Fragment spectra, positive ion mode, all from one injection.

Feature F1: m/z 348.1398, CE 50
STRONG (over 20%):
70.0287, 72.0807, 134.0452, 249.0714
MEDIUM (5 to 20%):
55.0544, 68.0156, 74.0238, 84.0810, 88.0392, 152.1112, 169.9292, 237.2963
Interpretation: Assigned ions: 249.0714 C8H13N2O7+, 72.0807 C4H10N+. Ion C13H22N3O8+, likely [M+H]+ of C13H21N3O8; structure open. Confidence 1.00. Retention 12.6 min.
Ranked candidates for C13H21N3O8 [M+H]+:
- 30% Val-Asp-Asp, CC(C)C(N)C(=O)NC(CC(=O)O)C(=O)NC(CC(=O)O)C(=O)O
- 4% CC(C)C(N)C(=O)NC(CC(=O)NC(CC(=O)O)C(=O)O)C(=O)O (in silico)
- 66% other

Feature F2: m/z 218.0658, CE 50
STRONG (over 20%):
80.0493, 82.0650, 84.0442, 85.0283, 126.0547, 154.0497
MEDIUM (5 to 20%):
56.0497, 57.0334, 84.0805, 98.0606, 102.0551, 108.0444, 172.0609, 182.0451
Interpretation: Fragment formulas: 126.0547 C6H8NO2+, 85.0283 C4H5O2+, 84.0442 C4H6NO+. The ion is C8H12NO6+. Confidence 1.00. Retention 12.7 min.

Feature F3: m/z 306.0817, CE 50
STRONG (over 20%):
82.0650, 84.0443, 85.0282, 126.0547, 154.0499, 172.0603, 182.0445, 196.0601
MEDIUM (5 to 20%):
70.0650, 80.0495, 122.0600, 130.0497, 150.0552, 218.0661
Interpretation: Fragments: 172.0603 C7H10NO4+, 85.0282 C4H5O2+, 84.0443 C4H6NO+. Ion C11H16NO9+, likely [M+H]+ of C11H15NO9; structure open. Confidence 0.99. Retention 12.7 min.

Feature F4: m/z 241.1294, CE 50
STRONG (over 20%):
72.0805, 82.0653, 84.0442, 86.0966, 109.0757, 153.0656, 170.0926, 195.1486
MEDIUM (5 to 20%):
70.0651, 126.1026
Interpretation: Main product ions: 109.0757 C6H9N2+, 72.0805 C4H10N+. Ion C10H17N4O3+, likely [M+H]+ of C10H16N4O3; structure open. Confidence 0.99. Retention 12.7 min.
Ranked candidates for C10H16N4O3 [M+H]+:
- 30% Anserine, Cn1cncc1CC(NC(=O)CCN)C(=O)O
- 8% CC(NC(=O)C(N)Cc1cncn1C)C(=O)O
- 5% CC(N)C(=O)NC(Cc1cncn1C)C(=O)O
- 4% Cn1cnc(CC(N)C(=O)OC(=O)CCN)c1
- 53% other

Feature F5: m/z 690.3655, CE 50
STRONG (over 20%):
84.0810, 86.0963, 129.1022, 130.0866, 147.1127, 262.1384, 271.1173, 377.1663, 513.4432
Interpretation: Main product ions: 147.1127 C6H15N2O2+, 129.1022 C6H13N2O+, 86.0963 C5H12N+, 84.0810 C5H10N+. Ion C29H52N7O12+, likely [M+H]+ of C29H51N7O12; structure open. Confidence 0.97. Retention 12.7 min.

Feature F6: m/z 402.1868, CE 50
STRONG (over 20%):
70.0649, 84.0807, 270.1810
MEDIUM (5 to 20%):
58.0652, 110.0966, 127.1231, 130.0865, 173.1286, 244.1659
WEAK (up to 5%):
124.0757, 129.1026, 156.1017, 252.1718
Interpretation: Best formula C17H27N3O8 as [M+H]+; not identified further. Retention 12.7 min.

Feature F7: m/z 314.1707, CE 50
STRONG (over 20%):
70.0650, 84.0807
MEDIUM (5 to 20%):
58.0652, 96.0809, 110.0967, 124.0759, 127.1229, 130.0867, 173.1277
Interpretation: Main product ions: 173.1277 C8H17N2O2+, 84.0807 C5H10N+, 70.0650 C4H8N+. Ion C14H24N3O5+, likely [M+H]+ of C14H23N3O5; structure open. Class: Carboxylic acids and derivatives. Confidence 0.77. Retention 12.7 min.

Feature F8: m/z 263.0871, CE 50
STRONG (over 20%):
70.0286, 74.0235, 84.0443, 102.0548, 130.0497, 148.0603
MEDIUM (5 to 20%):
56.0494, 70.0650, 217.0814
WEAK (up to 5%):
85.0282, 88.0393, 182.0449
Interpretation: Fragments: 130.0497 C5H8NO3+, 84.0443 C4H6NO+, 74.0235 C2H4NO2+, 70.0286 C3H4NO+. Ion C9H15N2O7+, likely [M+H]+ of C9H14N2O7; structure open. Confidence 1.00. Retention 12.7 min.
Ranked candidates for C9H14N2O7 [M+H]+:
- 25% beta-Asp-Glu, NC(CC(=O)NC(CCC(=O)O)C(=O)O)C(=O)O
- 7% Glutamylaspartate, NC(CCC(=O)NC(CC(=O)O)C(=O)O)C(=O)O
- 5% Asp-Glu, NC(CC(=O)O)C(=O)NC(CCC(=O)O)C(=O)O
- 3% NC(CCC(=O)O)C(=O)NC(CC(=O)O)C(=O)O
- 60% other

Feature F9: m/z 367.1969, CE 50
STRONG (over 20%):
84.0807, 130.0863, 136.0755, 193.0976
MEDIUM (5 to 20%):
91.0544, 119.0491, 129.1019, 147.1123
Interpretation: Peaks explained: 193.0976 C10H13N2O2+, 136.0755 C8H10NO+, 84.0807 C5H10N+. Ion C17H27N4O5+, likely [M+H]+ of C17H26N4O5; structure open. Confidence 1.00. Retention 12.8 min.
Ranked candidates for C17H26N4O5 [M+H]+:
- 48% Gly-Tyr-Lys, NCCCCC(NC(=O)C(Cc1ccc(O)cc1)NC(=O)CN)C(=O)O
- 5% tyrosylglycyllysine, NCCCCC(NC(=O)CNC(=O)C(N)Cc1ccc(O)cc1)C(=O)O
- 47% other

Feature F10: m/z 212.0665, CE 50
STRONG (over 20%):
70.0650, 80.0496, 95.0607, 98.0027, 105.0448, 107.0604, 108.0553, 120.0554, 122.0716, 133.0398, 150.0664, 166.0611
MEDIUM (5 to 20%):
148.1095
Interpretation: Assigned ions: 150.0664 C7H8N3O+, 133.0398 C7H5N2O+, 107.0604 C6H7N2+. Ion C8H10N3O4+, likely [M+H]+ of C8H9N3O4; structure open. Confidence 0.87. Retention 12.8 min.
Ranked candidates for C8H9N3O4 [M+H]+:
- 23% O=C(O)C1Cc2[nH]cnc2C(C(=O)O)N1
- 3% O=C(O)C1Cc2nc[nH]c2CN1C(=O)O
- 74% other

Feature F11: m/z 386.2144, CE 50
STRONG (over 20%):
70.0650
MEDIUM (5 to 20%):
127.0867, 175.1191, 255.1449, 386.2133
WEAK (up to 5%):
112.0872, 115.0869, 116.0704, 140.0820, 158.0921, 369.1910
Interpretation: Assigned ions: 255.1449 C11H19N4O3+, 70.0650 C4H8N+. Ion C15H28N7O5+, likely [M+H]+ of C15H27N7O5; structure open. Confidence 0.98. Retention 12.9 min.
Ranked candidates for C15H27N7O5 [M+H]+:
- 13% NCC(=O)NCC(=O)N1CCCC1C(=O)NC(CCCN=C(N)N)C(=O)O
- 87% other

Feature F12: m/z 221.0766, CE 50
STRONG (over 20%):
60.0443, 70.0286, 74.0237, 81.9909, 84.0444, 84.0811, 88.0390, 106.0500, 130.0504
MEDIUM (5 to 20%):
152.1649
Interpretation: Fragments: 106.0500 C3H8NO3+, 74.0237 C2H4NO2+, 60.0443 C2H6NO+. Ion C7H13N2O6+, likely [M+H]+ of C7H12N2O6; structure open. Confidence 1.00. Retention 12.9 min.
Ranked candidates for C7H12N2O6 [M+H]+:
- 43% beta-Aspartylserine, NC(CC(=O)NC(CO)C(=O)O)C(=O)O
- 57% other

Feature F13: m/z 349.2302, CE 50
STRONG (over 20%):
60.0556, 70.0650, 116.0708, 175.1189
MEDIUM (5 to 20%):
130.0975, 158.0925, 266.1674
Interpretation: Fragments: 175.1189 C6H15N4O2+, 130.0975 C5H12N3O+, 116.0708 C5H10NO2+, 70.0650 C4H8N+. The ion is C12H29N8O4+. Confidence 0.99. Retention 13.0 min.

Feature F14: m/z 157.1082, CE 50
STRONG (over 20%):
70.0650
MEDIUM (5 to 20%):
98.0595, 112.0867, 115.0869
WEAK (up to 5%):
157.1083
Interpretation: The ion is C6H13N4O+. Confidence 1.00. Retention 13.0 min.
Ranked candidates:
- 30% Arginine, NC(N)=NCCCC(N)C(=O)O as [M+H-H2O]+
- 8% 1-carbamimidoylpyrrolidine-2-carboxamide, N=C(N)N1CCCC1C(N)=O as [M+H]+
- 6% 2-(2-oxopiperidin-3-yl)guanidine, NC(N)=NC1CCCNC1=O as [M+H]+
- 5% 3-amino-2-oxopiperidine-1-carboximidamide, N=C(N)N1CCCC(N)C1=O as [M+H]+
- 51% other

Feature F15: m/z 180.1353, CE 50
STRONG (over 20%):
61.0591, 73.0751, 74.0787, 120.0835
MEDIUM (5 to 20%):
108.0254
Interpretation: Unassigned. Retention 13.1 min.

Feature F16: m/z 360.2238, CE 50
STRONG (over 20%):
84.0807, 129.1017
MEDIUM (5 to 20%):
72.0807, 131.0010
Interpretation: Main product ions: 129.1017 C6H13N2O+, 84.0807 C5H10N+, 72.0807 C4H10N+. Ion C15H30N5O5+, likely [M+H]+ of C15H29N5O5; structure open. Confidence 0.99. Retention 13.1 min.

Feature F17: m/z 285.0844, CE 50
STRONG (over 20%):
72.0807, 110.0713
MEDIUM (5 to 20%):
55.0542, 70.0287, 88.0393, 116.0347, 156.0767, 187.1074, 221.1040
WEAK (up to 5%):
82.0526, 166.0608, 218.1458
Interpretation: Fragment formulas: 116.0347 C4H6NO3+, 72.0807 C4H10N+, 70.0287 C3H4NO+, 55.0542 C4H7+. Ion C8H18N2O7P+, likely [M+H]+ of C8H17N2O7P; structure open. Confidence 0.97. Retention 13.2 min.
Ranked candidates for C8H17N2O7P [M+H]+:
- 22% CC(C)C(N)C(=O)NC(COP(=O)(O)O)C(=O)O (in silico)
- 78% other

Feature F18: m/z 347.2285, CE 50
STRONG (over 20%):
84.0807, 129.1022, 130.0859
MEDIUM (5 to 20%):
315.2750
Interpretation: Assigned ions: 129.1022 C6H13N2O+, 84.0807 C5H10N+. The ion is C15H31N4O5+. Confidence 0.92. Retention 13.2 min.
Ranked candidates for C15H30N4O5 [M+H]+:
- 15% Lys-Val-Thr, CC(C)C(NC(=O)C(N)CCCCN)C(=O)NC(C(=O)O)C(C)O
- 8% threonylvalyllysine, CC(C)C(NC(=O)C(N)C(C)O)C(=O)NC(CCCCN)C(=O)O
- 6% Thr-Lys-Val, CC(C)C(NC(=O)C(CCCCN)NC(=O)C(N)C(C)O)C(=O)O
- 5% Val-Lys-Thr, CC(C)C(N)C(=O)NC(CCCCN)C(=O)NC(C(=O)O)C(C)O
- 66% other

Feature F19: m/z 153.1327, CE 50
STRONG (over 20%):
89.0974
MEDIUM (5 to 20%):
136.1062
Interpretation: Unassigned. Retention 13.2 min.

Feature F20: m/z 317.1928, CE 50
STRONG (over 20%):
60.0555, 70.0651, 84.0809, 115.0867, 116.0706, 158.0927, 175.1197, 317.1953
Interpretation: Fragments: 175.1197 C6H15N4O2+, 70.0651 C4H8N+. Ion C12H25N6O4+, likely [M+H]+ of C12H24N6O4; structure open. Confidence 0.99. Retention 13.3 min.
Ranked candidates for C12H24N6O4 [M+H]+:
- 39% alanylalanylarginine, CC(N)C(=O)NC(C)C(=O)NC(CCCN=C(N)N)C(=O)O
- 61% other

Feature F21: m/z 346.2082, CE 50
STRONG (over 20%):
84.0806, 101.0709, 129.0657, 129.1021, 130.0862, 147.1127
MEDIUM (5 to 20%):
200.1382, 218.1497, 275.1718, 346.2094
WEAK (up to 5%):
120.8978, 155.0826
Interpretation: Fragments: 147.1127 C6H15N2O2+, 130.0862 C6H12NO2+, 129.1021 C6H13N2O+, 129.0657 C5H9N2O2+, 101.0709 C4H9N2O+, 84.0806 C5H10N+. Ion C14H28N5O5+, likely [M+H]+ of C14H27N5O5; structure open. Confidence 0.99. Retention 13.3 min.
Ranked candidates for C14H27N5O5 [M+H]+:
- 18% CC(N)C(=O)NCC(=O)NC(C)C(=O)NC(CCCCN)C(=O)O (in silico)
- 82% other

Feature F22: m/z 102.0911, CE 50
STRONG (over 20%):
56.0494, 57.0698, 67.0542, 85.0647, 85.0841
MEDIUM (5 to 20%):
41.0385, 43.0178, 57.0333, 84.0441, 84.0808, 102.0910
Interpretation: Fragment formulas: 85.0647 C5H9O+, 84.0808 C5H10N+, 67.0542 C5H7+, 57.0698 C4H9+, 56.0494 C3H6N+, 43.0178 C2H3O+. The ion is C5H12NO+. Confidence 1.00. Retention 13.3 min.

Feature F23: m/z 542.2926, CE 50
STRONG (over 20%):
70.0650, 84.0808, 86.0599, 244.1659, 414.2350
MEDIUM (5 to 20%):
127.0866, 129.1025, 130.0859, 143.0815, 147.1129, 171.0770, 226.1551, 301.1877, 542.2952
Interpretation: Fragment formulas: 86.0599 C4H8NO+, 70.0650 C4H8N+. Ion C23H40N7O8+, likely [M+H]+ of C23H39N7O8; structure open. Confidence 0.99. Retention 13.4 min.
Ranked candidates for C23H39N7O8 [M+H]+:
- 12% CC(NC(=O)CN)C(=O)N1CC(O)CC1C(=O)NCC(=O)N1CCCC1C(=O)NC(CCCCN)C(=O)O (in silico)
- 88% other

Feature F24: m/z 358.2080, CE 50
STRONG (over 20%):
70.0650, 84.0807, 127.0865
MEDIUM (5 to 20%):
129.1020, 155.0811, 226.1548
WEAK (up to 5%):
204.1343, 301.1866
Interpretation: Main product ions: 226.1548 C11H20N3O2+, 155.0811 C7H11N2O2+, 129.1020 C6H13N2O+, 127.0865 C6H11N2O+, 84.0807 C5H10N+, 70.0650 C4H8N+. Ion C15H28N5O5+, likely [M+H]+ of C15H27N5O5; structure open. Confidence 1.00. Retention 13.4 min.

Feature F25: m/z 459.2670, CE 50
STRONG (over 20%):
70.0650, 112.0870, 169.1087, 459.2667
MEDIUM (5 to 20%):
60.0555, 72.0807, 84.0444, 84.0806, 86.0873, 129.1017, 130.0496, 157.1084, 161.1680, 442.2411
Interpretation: Fragment formulas: 169.1087 C7H13N4O+, 112.0870 C5H10N3+, 70.0650 C4H8N+. Ion C18H35N8O6+, likely [M+H]+ of C18H34N8O6; structure open. Class: Polypeptides. Confidence 0.97. Retention 13.4 min.

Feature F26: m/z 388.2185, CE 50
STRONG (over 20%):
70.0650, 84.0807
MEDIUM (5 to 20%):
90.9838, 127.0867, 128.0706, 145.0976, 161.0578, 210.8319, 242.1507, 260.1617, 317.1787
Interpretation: Assigned ions: 145.0976 C6H13N2O2+, 127.0867 C6H11N2O+, 84.0807 C5H10N+, 70.0650 C4H8N+. Ion C16H30N5O6+, likely [M+H]+ of C16H29N5O6; structure open. Confidence 0.96. Retention 13.4 min.

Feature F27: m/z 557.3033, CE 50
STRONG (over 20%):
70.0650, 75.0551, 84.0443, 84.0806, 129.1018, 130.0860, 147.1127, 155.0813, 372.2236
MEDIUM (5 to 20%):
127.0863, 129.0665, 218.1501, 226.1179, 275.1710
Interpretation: Main product ions: 372.2236 C16H30N5O5+, 155.0813 C7H11N2O2+, 84.0806 C5H10N+, 70.0650 C4H8N+. Ion C23H41N8O8+, likely [M+H]+ of C23H40N8O8; structure open. Confidence 1.00. Retention 13.4 min.
Ranked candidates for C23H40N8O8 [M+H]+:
- 16% CC(NC(=O)CNC(=O)C1CCCN1C(=O)C(CCC(N)=O)NC(=O)CN)C(=O)NC(CCCCN)C(=O)O (in silico)
- 84% other

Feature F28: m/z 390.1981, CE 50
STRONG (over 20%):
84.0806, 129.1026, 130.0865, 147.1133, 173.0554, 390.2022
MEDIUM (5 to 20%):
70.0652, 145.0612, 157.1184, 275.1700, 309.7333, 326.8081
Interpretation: Peaks explained: 147.1133 C6H15N2O2+, 130.0865 C6H12NO2+, 129.1026 C6H13N2O+, 84.0806 C5H10N+. Ion C15H28N5O7+, likely [M+H]+ of C15H27N5O7; structure open. Class: Polypeptides. Confidence 0.98. Retention 13.4 min.

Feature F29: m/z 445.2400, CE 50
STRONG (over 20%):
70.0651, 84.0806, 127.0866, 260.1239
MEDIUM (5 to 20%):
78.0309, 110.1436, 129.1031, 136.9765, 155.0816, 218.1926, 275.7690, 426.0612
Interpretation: Main product ions: 260.1239 C10H18N3O5+, 127.0866 C6H11N2O+, 84.0806 C5H10N+, 70.0651 C4H8N+. Ion C18H33N6O7+, likely [M+H]+ of C18H32N6O7; structure open. Confidence 0.97. Retention 13.4 min.

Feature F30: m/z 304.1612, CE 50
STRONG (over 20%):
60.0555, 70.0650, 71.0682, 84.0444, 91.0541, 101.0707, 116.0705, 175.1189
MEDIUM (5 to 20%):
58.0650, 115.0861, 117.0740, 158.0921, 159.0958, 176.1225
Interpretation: Assigned ions: 175.1189 C6H15N4O2+, 116.0705 C5H10NO2+, 101.0707 C4H9N2O+, 91.0541 C7H7+, 84.0444 C4H6NO+, 70.0650 C4H8N+. Ion C11H22N5O5+, likely [M+H]+ of C11H21N5O5; structure open. Confidence 0.91. Retention 13.5 min.

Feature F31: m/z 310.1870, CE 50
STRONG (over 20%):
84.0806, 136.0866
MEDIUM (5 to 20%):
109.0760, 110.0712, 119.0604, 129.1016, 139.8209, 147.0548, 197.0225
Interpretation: Fragment formulas: 136.0866 C7H10N3+, 119.0604 C7H7N2+, 109.0760 C6H9N2+, 84.0806 C5H10N+. Ion C14H24N5O3+, likely [M+H]+ of C14H23N5O3; structure open. Confidence 0.97. Retention 13.5 min.
Ranked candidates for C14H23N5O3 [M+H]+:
- 18% NCCCCC(NC(=O)C(N)Cc1ccc(N)nc1)C(=O)O (in silico)
- 82% other

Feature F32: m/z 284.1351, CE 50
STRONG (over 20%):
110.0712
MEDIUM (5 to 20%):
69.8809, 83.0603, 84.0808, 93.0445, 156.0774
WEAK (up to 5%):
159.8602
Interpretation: Assigned ions: 156.0774 C6H10N3O2+, 110.0712 C5H8N3+, 93.0445 C5H5N2+, 84.0808 C5H10N+, 83.0603 C4H7N2+. Ion C11H18N5O4+, likely [M+H]+ of C11H17N5O4; structure open. Confidence 0.99. Retention 13.6 min.

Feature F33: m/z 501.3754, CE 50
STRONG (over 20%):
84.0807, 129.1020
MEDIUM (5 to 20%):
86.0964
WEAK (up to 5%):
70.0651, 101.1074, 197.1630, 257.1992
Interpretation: Fragments: 129.1020 C6H13N2O+, 86.0964 C5H12N+, 84.0807 C5H10N+. The ion is C24H49N6O5+. Confidence 0.99. Retention 13.6 min.

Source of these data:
Sample origin: Escherichia coli
MS platform: Thermo Orbitrap Exploris 240
Strain: clinical isolate
Material: culture supernatant
Dose: 4x MIC
Time: 0 h
Study: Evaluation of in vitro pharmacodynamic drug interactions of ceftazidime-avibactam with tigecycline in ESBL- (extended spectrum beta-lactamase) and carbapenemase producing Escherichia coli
